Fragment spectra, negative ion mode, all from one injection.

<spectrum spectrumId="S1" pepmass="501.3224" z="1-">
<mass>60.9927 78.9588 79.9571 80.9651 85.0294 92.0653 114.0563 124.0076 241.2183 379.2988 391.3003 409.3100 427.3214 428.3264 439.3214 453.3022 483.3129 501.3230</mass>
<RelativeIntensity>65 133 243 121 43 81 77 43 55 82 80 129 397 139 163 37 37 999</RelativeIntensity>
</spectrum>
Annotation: Composition C30H45O6-; not identified further. Estimated probability 0.98. RT = 449 s Energy setting: 77.
Annotated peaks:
  60.9927 = CHO3-
  85.0294 = C4H5O2-
  379.2988 = C27H39O- (C3H6O5 lost)
  391.3003 = C28H39O- (C2H6O5 lost)
  409.3100 = C28H41O2- (C2H4O4 lost)
  427.3214 = C28H43O3- (C2H2O3 lost)
  439.3214 = C29H43O3- (CH2O3 lost)
  453.3022 = C29H41O4- (CH4O2 lost)
  483.3129 = C30H43O5- (H2O lost)
  501.3230 = C30H45O6- precursor

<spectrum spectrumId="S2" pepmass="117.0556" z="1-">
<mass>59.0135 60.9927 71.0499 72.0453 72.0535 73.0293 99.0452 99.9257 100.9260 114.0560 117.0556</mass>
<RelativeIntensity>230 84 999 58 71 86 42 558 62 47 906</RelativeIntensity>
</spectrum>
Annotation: Composition C5H9O3-; not identified further. Class: Fatty Acyls. Estimated probability 1.00. RT = 451 s Energy setting: 77.
Annotated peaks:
  59.0135 = C2H3O2- (C3H6O lost)
  60.9927 = CHO3- (C4H8 lost)
  71.0499 = C4H7O- (CH2O2 lost)
  73.0293 = C3H5O2- (C2H4O lost)
  99.0452 = C5H7O2- (H2O lost)
  117.0556 = C5H9O3- precursor

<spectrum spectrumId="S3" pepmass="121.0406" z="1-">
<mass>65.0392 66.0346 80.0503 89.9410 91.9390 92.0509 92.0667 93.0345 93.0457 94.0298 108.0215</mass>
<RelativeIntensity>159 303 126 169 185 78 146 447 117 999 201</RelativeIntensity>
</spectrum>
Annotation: Likely formula C6H6N2O ([M-H]-, ion C6H5N2O-). Estimated probability 0.91. RT = 456 s Energy setting: 77.
Annotated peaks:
  65.0392 = C5H5- (CN2O lost)
  66.0346 = C4H4N- (C2HNO lost)
  93.0457 = C5H5N2- (CO lost)
  94.0298 = C5H4NO- (HCN lost)

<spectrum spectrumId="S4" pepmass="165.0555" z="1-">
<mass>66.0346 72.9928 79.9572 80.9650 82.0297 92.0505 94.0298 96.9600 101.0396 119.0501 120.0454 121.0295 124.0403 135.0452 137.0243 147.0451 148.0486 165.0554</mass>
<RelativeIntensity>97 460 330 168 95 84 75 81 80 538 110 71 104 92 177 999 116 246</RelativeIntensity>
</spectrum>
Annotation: Composition C9H9O3-; not identified further. Estimated probability 0.99. RT = 456 s Energy setting: 77.
Annotated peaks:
  72.9928 = C2HO3- (C7H8 lost)
  101.0396 = C8H5- (CH2O2 + H2O lost)
  119.0501 = C8H7O- (CH2O2 lost)
  121.0295 = C7H5O2- (C2H4O lost)
  135.0452 = C8H7O2- (CH2O lost)
  137.0243 = C7H5O3- (C2H4 lost)
  147.0451 = C9H7O2- (H2O lost)
  165.0554 = C9H9O3- precursor

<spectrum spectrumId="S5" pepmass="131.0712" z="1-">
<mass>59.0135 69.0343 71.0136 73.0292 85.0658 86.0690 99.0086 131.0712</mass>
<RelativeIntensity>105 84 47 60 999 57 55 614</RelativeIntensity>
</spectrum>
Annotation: Composition C6H11O3-; not identified further. Estimated probability 1.00. RT = 456 s Energy setting: 77.
Annotated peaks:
  59.0135 = C2H3O2- (C4H8O lost)
  69.0343 = C4H5O- (C2H6O2 lost)
  71.0136 = C3H3O2- (C3H8O lost)
  73.0292 = C3H5O2- (C3H6O lost)
  85.0658 = C5H9O- (CH2O2 lost)
  131.0712 = C6H11O3- precursor

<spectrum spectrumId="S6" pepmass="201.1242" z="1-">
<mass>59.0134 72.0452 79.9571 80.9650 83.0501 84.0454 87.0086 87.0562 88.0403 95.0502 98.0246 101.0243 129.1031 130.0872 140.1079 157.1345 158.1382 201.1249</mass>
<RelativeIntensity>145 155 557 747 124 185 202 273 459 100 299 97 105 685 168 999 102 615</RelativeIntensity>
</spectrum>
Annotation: Likely formula C9H18N2O3 ([M-H]-, ion C9H17N2O3-). Class: Carboxylic acids and derivatives. Estimated probability 0.99. RT = 464 s Energy setting: 77.
Annotated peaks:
  59.0134 = C2H3O2- (C7H14N2O lost)
  72.0452 = C3H6NO- (C6H11NO2 lost)
  83.0501 = C5H7O- (C4H10N2O2 lost)
  84.0454 = C4H6NO- (C5H11NO2 lost)
  87.0086 = C3H3O3- (C6H14N2 lost)
  87.0562 = C3H7N2O- (C6H10O2 lost)
  88.0403 = C3H6NO2- (C6H11NO lost)
  95.0502 = C6H7O- (C3H10N2O2 lost)
  98.0246 = C4H4NO2- (C5H13NO lost)
  101.0243 = C4H5O3- (C5H12N2 lost)
  129.1031 = C6H13N2O- (C3H4O2 lost)
  130.0872 = C6H12NO2- (C3H5NO lost)
  140.1079 = C8H14NO- (CH3NO2 lost)
  157.1345 = C8H17N2O- (CO2 lost)
  201.1249 = C9H17N2O3- precursor

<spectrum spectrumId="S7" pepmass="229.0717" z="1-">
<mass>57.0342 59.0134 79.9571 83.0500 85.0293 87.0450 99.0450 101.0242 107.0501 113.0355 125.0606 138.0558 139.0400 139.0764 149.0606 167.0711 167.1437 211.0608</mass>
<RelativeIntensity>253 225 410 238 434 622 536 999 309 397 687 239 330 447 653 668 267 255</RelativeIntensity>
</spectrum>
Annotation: Likely formula C10H14O6 ([M-H]-, ion C10H13O6-). Estimated probability 0.97. RT = 465 s Energy setting: 77.
Annotated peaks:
  57.0342 = C3H5O- (C7H8O5 lost)
  59.0134 = C2H3O2- (C8H10O4 lost)
  83.0500 = C5H7O- (C5H6O5 lost)
  85.0293 = C4H5O2- (C6H8O4 lost)
  87.0450 = C4H7O2- (C6H6O4 lost)
  99.0450 = C5H7O2- (C5H6O4 lost)
  101.0242 = C4H5O3- (C6H8O3 lost)
  107.0501 = C7H7O- (C3H6O5 lost)
  125.0606 = C7H9O2- (C3H4O4 lost)
  139.0400 = C7H7O3- (C3H6O3 lost)
  139.0764 = C8H11O2- (C2H2O4 lost)
  149.0606 = C9H9O2- (CH4O4 lost)
  167.0711 = C9H11O3- (CH2O3 lost)
  211.0608 = C10H11O5- (H2O lost)

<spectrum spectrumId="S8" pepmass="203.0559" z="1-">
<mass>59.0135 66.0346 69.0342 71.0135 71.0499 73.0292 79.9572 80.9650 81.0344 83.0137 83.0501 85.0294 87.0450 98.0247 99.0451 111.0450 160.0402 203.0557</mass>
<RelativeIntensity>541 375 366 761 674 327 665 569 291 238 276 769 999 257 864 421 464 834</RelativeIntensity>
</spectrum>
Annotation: Composition C8H11O6-; not identified further. Estimated probability 1.00. RT = 468 s Energy setting: 77.
Annotated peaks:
  59.0135 = C2H3O2- (C6H8O4 lost)
  69.0342 = C4H5O- (C4H6O5 lost)
  71.0135 = C3H3O2- (C5H8O4 lost)
  71.0499 = C4H7O- (C4H4O5 lost)
  73.0292 = C3H5O2- (C5H6O4 lost)
  81.0344 = C5H5O- (C3H6O5 lost)
  83.0137 = C4H3O2- (C4H8O4 lost)
  83.0501 = C5H7O- (C3H4O5 lost)
  85.0294 = C4H5O2- (C4H6O4 lost)
  87.0450 = C4H7O2- (C4H4O4 lost)
  99.0451 = C5H7O2- (C3H4O4 lost)
  111.0450 = C6H7O2- (C2H4O4 lost)
  203.0557 = C8H11O6- precursor

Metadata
Study organism: Mus musculus
Instrument: Thermo Q Exactive Orbitrap
Preparation in this study: Stool homogenized in 50% acetonitrile, extracted with cold methanol containing labelled internal standards; 10 uL injected on HILIC (ZIC-pHILIC) LC-MS, Q Exactive Orbitrap, full scan with polarity switching, 85-1275 m/z; IDEOM processing.
Study design: Germ-free NOD mice were colonized with stool microbiota from human trial participants who did or did not respond to short-chain fatty acid biotherapy. Stool metabolomes of the pups were compared between mice receiving responder and non-responder microbiota.
Run details: chromatography: HILIC; Merck SeQuant ZIC-pHILIC (150 x 2.1mm,5um); material: Feces
Project: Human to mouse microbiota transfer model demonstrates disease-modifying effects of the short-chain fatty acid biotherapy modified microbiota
